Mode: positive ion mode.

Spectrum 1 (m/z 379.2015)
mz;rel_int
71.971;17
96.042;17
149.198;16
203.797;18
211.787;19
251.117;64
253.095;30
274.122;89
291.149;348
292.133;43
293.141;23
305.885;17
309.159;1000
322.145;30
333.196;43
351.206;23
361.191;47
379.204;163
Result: Likely formula C23H26N2O3 ([M+H]+, ion C23H27N2O3+). It comes off at 537 s.
Fragment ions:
  251.117 C16H15N2O+
  274.122 C19H16NO+
  291.149 C19H19N2O+ (C4H8O2 lost)
  292.133 C19H18NO2+ (C4H9NO lost)
  309.159 C19H21N2O2+ (C4H6O lost)
  333.196 C22H25N2O+ (CH2O2 lost)
  361.191 C23H25N2O2+ (H2O lost)
  379.204 C23H27N2O3+ (precursor)

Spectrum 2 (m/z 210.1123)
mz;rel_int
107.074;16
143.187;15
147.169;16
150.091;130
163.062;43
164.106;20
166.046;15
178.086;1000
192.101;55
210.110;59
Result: Likely formula C11H15NO3 ([M+H]+, ion C11H16NO3+). It comes off at 491 s.
Fragment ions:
  150.091 C9H12NO+ (C2H4O2 lost)
  178.086 C10H12NO2+ (CH4O lost)
  192.101 C11H14NO2+ (H2O lost)
  210.110 C11H16NO3+ (precursor)

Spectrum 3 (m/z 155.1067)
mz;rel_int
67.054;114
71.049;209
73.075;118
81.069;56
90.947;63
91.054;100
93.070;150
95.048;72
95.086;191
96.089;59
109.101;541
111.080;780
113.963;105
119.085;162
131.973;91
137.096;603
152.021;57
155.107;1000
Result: Composition C9H15O2+; not identified further. It comes off at 522 s.
Fragment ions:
  67.054 C5H7+ (C4H8O2 lost)
  71.049 C4H7O+ (C5H8O lost)
  81.069 C6H9+ (C3H6O2 lost)
  91.054 C7H7+ (C2H8O2 lost)
  93.070 C7H9+ (C2H6O2 lost)
  95.048 C6H7O+ (C3H8O lost)
  95.086 C7H11+ (C2H4O2 lost)
  109.101 C8H13+ (CH2O2 lost)
  111.080 C7H11O+ (C2H4O lost)
  119.085 C9H11+ (2 H2O lost)
  137.096 C9H13O+ (H2O lost)
  155.107 C9H15O2+ (precursor)

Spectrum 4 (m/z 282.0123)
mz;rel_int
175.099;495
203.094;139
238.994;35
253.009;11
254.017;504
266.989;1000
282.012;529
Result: Likely formula C12H12BrNO2 ([M+H]+, ion C12H13BrNO2+). Class: Indoles and derivatives. It comes off at 462 s.
Fragment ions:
  175.099 C11H13NO+•
  203.094 C12H13NO2+•
  254.017 C11H13BrNO+ (CO lost)
  266.989 C11H10BrNO2+•
  282.012 C12H13BrNO2+ (precursor)

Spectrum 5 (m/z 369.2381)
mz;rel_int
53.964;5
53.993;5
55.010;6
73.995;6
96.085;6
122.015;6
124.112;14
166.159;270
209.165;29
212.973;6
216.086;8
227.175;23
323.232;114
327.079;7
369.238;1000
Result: Tentative composition C19H33N2O5+. It comes off at 498 s.
Fragment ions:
  124.112 C8H14N+
  166.159 C11H20N+
  209.165 C12H21N2O+
  227.175 C12H23N2O2+
  323.232 C18H31N2O3+ (CH2O2 lost)
  369.238 C19H33N2O5+ (precursor)

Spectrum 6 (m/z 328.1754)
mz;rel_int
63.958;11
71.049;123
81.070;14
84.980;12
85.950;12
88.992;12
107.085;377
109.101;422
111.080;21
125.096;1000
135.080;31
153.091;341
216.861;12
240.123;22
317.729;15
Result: Tentative composition C16H26NO6+. It comes off at 524 s.
Fragment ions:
  71.049 C4H7O+
  107.085 C8H11+
  109.101 C8H13+
  125.096 C8H13O+
  153.091 C9H13O2+

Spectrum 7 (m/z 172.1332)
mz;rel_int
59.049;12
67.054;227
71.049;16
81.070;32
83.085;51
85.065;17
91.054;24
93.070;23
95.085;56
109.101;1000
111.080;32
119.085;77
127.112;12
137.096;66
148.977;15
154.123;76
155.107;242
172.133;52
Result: Composition C9H18NO2+; not identified further. It comes off at 519 s.
Fragment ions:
  67.054 C5H7+
  83.085 C6H11+ (C3H7NO2 lost)
  95.085 C7H11+ (C2H7NO2 lost)
  109.101 C8H13+ (CH5NO2 lost)
  119.085 C9H11+ (2 H2O + NH3 lost)
  137.096 C9H13O+ (H2O + NH3 lost)
  154.123 C9H16NO+ (H2O lost)
  155.107 C9H15O2+ (NH3 lost)
  172.133 C9H18NO2+ (precursor)

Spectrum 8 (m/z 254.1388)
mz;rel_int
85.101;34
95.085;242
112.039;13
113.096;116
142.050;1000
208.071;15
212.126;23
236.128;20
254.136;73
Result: Composition C13H20NO4+; not identified further. It comes off at 523 s.
Fragment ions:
  95.085 C7H11+
  113.096 C7H13O+
  142.050 C6H8NO3+
  254.136 C13H20NO4+ (precursor)

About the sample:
Source given for the study: environmental samples
MS platform: Q Exactive
Preparation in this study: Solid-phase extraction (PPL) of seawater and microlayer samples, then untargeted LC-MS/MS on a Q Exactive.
Setting: seaspray mesocosm
Material: filter
Extract: solid-phase extraction (PPL)
Study: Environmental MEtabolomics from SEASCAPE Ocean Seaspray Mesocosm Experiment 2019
